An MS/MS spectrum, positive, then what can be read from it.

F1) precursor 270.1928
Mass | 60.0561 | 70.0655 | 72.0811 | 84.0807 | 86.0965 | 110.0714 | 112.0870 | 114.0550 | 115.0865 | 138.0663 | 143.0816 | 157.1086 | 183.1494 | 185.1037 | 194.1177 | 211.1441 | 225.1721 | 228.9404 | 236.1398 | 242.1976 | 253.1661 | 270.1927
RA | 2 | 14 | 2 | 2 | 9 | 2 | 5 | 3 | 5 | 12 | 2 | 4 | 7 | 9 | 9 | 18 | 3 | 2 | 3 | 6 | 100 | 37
label | - | C4H8N+ | - | - | C5H12N+ | - | C5H10N3+ | - | C5H11N2O+ | C6H8N3O+ | - | C6H13N4O+ | C10H19N2O+ (loss of C2H5N3O) | C7H13N4O2+ (loss of C5H11N) | - | C11H19N2O2+ (loss of CH5N3) | - | - | - | C11H24N5O+ (loss of CO) | C12H21N4O2+ (loss of NH3) | precursor
ID: The ion is C12H24N5O2+. Likely class: Carboxylic acids and derivatives. Confidence 0.92. Retention 4.1 min.

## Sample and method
Source given for the study: 818|Bacteroides thetaiotaomicron
MS platform: Q Exactive
Sample metadata: treatment: Cheese extract; method: C18 reverse phase, positive mode, Q Exactive; medium: PSB; time: 0 h; extract: C18 SPE, methanol-water (1:1)
Dataset: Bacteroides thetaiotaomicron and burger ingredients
